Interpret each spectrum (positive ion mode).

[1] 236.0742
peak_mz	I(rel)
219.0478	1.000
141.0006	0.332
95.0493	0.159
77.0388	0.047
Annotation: Diphenylsulfone, O=S(=O)(c1ccccc1)c1ccccc1; C12H10O2S, [M+NH4]+. No standard was run. Class: Benzene and substituted derivatives. Elutes at 8.4 min.
Chance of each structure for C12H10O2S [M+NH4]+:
- Diphenylsulfone, O=S(=O)(c1ccccc1)c1ccccc1 (95%)
- other (5%)
Assigned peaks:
- 77.0388: C6H5+ phenyl
- 95.0493: C6H7O+ loss of C6H7NOS
- 141.0006: C6H5O2S+ (*S(=O)(=O)c1ccccc1)
- 219.0478: C12H11O2S+ loss of NH3

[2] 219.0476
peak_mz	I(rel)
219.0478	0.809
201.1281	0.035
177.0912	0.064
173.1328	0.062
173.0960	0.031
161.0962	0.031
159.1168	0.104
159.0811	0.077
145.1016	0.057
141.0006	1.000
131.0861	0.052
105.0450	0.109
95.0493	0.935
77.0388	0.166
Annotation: Diphenylsulfone, O=S(=O)(c1ccccc1)c1ccccc1; C12H10O2S, [M+H]+. No standard was run. Class: Benzene and substituted derivatives. Elutes at 8.5 min.
Chance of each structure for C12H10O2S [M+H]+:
- Diphenylsulfone, O=S(=O)(c1ccccc1)c1ccccc1 (91%)
- other (9%)
Assigned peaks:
- 77.0388: C6H5+ phenyl
- 95.0493: C6H7O+ loss of C6H4OS
- 131.0861: C10H11+ loss of C2O2S
- 141.0006: C6H5O2S+ (*S(=O)(=O)c1ccccc1)
- 159.0811: C11H11O+ loss of COS
- 219.0478: precursor

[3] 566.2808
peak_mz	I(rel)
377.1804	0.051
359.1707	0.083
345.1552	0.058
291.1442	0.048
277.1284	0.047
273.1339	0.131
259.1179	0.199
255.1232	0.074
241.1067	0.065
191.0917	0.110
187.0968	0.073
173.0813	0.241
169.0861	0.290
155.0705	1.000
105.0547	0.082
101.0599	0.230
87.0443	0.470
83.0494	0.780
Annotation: C25H44NO13+; most likely C25H40O13 as [M+NH4]+. No structure assigned. Class: Carboxylic acids and derivatives. Elutes at 8.5 min.
Assigned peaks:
- 83.0494: C5H7O+
- 87.0443: C4H7O2+
- 101.0599: C5H9O2+
- 105.0547: C4H9O3+
- 155.0705: C8H11O3+
- 169.0861: C9H13O3+
- 173.0813: C8H13O4+
- 187.0968: C9H15O4+
- 191.0917: C8H15O5+
- 241.1067: C12H17O5+
- 255.1232: C13H19O5+
- 259.1179: C12H19O6+
- 273.1339: C13H21O6+
- 277.1284: C12H21O7+
- 291.1442: C13H23O7+
- 345.1552: C16H25O8+
- 359.1707: C17H27O8+
- 377.1804: C17H29O9+ loss of C8H15NO4

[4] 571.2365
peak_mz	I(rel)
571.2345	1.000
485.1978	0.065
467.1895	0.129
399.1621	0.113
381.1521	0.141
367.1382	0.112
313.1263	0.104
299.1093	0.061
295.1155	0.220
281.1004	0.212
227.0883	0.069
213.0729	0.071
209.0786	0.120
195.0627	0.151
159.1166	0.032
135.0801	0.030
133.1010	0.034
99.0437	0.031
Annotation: C25H40NaO13+; most likely C25H40O13 as [M+Na]+. No structure assigned. Class: Carboxylic acids and derivatives. Elutes at 8.5 min.
Chance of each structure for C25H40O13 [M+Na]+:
- COC(=O)CC(C)OC(=O)CC(C)OC(=O)CC(C)OC(=O)CC(C)OC(=O)CC(C)OC(=O)CC(C)O (in silico) (8%)
- CCC(O)C(=O)OC(CC)C(=O)OC(CC)C(=O)OC(CC)C(=O)OC(CC)C(=O)OC(CC)C(=O)OC (5%)
- other (87%)
Assigned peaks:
- 99.0437: C5H7O2+
- 135.0801: C9H11O+
- 159.1166: C12H15+
- 195.0627: C8H12NaO4+
- 209.0786: C9H14NaO4+
- 213.0729: C8H14NaO5+
- 227.0883: C9H16NaO5+
- 281.1004: C12H18NaO6+
- 295.1155: C13H20NaO6+
- 313.1263: C13H22NaO7+
- 367.1382: C18H23O8+
- 381.1521: C17H26NaO8+ loss of C8H14O5
- 399.1621: C17H28NaO9+ loss of C8H12O4
- 467.1895: C21H32NaO10+ loss of C4H8O3
- 571.2345: precursor

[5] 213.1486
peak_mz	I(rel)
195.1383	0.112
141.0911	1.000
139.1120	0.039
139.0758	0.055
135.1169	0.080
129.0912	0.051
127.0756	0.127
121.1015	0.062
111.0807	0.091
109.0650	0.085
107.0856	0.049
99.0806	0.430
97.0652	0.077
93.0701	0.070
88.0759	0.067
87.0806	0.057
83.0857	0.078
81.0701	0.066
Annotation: Composition C12H21O3+; not identified further. Elutes at 8.6 min.
Assigned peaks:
- 81.0701: C6H9+ loss of C6H12O3
- 83.0857: C6H11+ loss of C6H10O3
- 87.0806: C5H11O+ loss of C7H10O2
- 93.0701: C7H9+ loss of C5H12O3
- 97.0652: C6H9O+ loss of C6H12O2
- 99.0806: C6H11O+ loss of C6H10O2
- 107.0856: C8H11+ loss of C4H10O3
- 109.0650: C7H9O+ loss of C5H12O2
- 111.0807: C7H11O+ loss of C5H10O2
- 127.0756: C7H11O2+ loss of C5H10O
- 129.0912: C7H13O2+ loss of C5H8O
- 135.1169: C10H15+ loss of C2H6O3
- 139.0758: C8H11O2+ loss of C4H10O
- 141.0911: C8H13O2+ loss of C4H8O
- 195.1383: C12H19O2+ loss of H2O

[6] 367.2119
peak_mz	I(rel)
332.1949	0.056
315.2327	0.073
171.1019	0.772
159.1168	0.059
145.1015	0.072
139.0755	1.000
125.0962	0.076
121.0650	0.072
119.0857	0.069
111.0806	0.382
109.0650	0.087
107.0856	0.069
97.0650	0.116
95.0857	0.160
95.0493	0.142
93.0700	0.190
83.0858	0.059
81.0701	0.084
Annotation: Composition C20H31O6+; not identified further. Elutes at 8.6 min.
Assigned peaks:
- 81.0701: C6H9+
- 83.0858: C6H11+
- 93.0700: C7H9+
- 95.0493: C6H7O+
- 95.0857: C7H11+
- 97.0650: C6H9O+
- 107.0856: C8H11+
- 109.0650: C7H9O+
- 111.0806: C7H11O+
- 119.0857: C9H11+
- 121.0650: C8H9O+
- 125.0962: C8H13O+
- 139.0755: C8H11O2+
- 145.1015: C11H13+
- 159.1168: C12H15+
- 171.1019: C9H15O3+ loss of C11H16O3

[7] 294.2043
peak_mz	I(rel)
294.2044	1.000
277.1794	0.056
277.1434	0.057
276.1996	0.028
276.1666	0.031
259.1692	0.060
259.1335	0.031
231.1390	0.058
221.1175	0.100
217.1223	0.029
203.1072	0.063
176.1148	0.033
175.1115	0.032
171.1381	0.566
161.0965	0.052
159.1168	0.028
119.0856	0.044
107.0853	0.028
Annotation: C15H29NNaO3+; most likely C15H29NO3 as [M+Na]+. No structure assigned. Another ion of the same compound would help confirm this. Elutes at 8.6 min.
Assigned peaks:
- 107.0853: C8H11+ loss of C7H18NNaO3
- 119.0856: C9H11+ loss of C6H18NNaO3
- 159.1168: C12H15+ loss of C3H14NNaO3
- 161.0965: C11H13O+ loss of C4H16NNaO2
- 171.1381: C10H19O2+ loss of C5H10NNaO
- 175.1115: C12H15O+ loss of C3H14NNaO2
- 294.2044: precursor

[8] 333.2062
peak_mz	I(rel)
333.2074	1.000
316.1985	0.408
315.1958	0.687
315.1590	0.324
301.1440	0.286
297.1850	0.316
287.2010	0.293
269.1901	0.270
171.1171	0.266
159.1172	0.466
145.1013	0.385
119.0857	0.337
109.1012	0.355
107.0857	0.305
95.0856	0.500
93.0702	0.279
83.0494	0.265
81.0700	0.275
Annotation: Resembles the [M+H-H2O]+ spectrum of 12,15-dihydroxy-7-methyl-8-oxabicyclo[11.3.0]hexadeca-2,10-dien-9-one (CC1CCCC=CC2CC(O)CC2C(O)C=CC(=O)O1, m/z 263.1642); the precursor differs by +C4H6O. That gives C20H29O4+. The scaffold is a hypothesis. Elutes at 8.7 min.
Assigned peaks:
- 81.0700: C6H9+
- 83.0494: C5H7O+
- 93.0702: C7H9+
- 95.0856: C7H11+
- 107.0857: C8H11+
- 109.1012: C8H13+
- 119.0857: C9H11+
- 145.1013: C11H13+ loss of C9H16O4
- 159.1172: C12H15+ loss of C8H14O4
- 171.1171: C13H15+ loss of C7H14O4
- 269.1901: C19H25O+ loss of CH2O2 + H2O
- 287.2010: C19H27O2+ loss of CH2O2
- 297.1850: C20H25O2+ loss of 2 H2O
- 315.1958: C20H27O3+ loss of H2O
- 333.2074: precursor

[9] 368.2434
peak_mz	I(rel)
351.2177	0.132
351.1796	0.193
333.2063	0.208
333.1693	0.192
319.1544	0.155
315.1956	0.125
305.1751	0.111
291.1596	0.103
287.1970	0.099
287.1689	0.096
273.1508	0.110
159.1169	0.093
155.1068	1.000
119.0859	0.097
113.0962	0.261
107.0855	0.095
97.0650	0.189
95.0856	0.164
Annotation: C20H34NO5+; most likely C20H30O5 as [M+NH4]+. No structure assigned. Elutes at 8.7 min.
Assigned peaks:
- 95.0856: C7H11+
- 97.0650: C6H9O+
- 107.0855: C8H11+
- 113.0962: C7H13O+
- 119.0859: C9H11+
- 155.1068: C9H15O2+
- 159.1169: C12H15+
- 291.1596: C17H23O4+ loss of C3H11NO
- 305.1751: C18H25O4+ loss of C2H9NO
- 315.1956: C20H27O3+ loss of 2 H2O + NH3
- 333.2063: C20H29O4+ loss of H2O + NH3
- 351.2177: C20H31O5+ loss of NH3

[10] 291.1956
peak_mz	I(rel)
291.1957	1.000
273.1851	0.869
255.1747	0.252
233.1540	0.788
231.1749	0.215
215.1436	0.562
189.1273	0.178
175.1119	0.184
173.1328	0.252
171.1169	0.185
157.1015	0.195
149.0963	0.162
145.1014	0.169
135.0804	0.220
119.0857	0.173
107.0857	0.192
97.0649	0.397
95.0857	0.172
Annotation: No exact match. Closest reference: androstanedione, CC12CCC3C(CCC4CC(=O)CCC43C)C1CCC2=O ([M+H]+ 289.2162), shifted by +1.9793 (+O -CH2). Formula C18H26O3, [M+H]+. The formula is firmer than the structure. Elutes at 8.7 min.
Assigned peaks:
- 95.0857: C7H11+ loss of C11H16O3
- 97.0649: C6H9O+ loss of C12H18O2
- 107.0857: C8H11+ loss of C10H16O3
- 119.0857: C9H11+ loss of C9H16O3
- 135.0804: C9H11O+ loss of C9H16O2
- 145.1014: C11H13+ loss of C7H14O3
- 149.0963: C10H13O+ loss of C8H14O2
- 157.1015: C12H13+ loss of C6H14O3
- 171.1169: C13H15+ loss of C5H12O3
- 173.1328: C13H17+ loss of C5H10O3
- 175.1119: C12H15O+ loss of C6H12O2
- 189.1273: C13H17O+ loss of C5H10O2
- 215.1436: C15H19O+ loss of C3H8O2
- 231.1749: C16H23O+ loss of C2H4O2
- 233.1540: C15H21O2+ loss of C3H6O
- 255.1747: C18H23O+ loss of 2 H2O
- 273.1851: C18H25O2+ loss of H2O
- 291.1957: precursor

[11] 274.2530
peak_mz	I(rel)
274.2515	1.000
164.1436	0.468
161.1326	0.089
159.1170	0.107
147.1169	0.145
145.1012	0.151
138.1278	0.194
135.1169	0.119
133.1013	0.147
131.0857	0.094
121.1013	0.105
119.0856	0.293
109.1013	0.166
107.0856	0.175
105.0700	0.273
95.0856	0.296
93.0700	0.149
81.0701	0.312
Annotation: Unassigned. Elutes at 8.8 min.

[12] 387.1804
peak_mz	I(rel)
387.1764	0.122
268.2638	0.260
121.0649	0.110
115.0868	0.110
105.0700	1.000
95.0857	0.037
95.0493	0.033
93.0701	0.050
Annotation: Composition C22H27O6+; not identified further. Elutes at 8.9 min.
Assigned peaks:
- 93.0701: C7H9+
- 105.0700: C8H9+
- 121.0649: C8H9O+
- 387.1764: precursor

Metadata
Source given for the study: Ocean Environmental Samples
MS platform: Q Exactive
Method: Q Exactive
Setting: ocean, CCE P2107 cruise
Project: 220420 CCEP2107JA EnvMetabOrbi
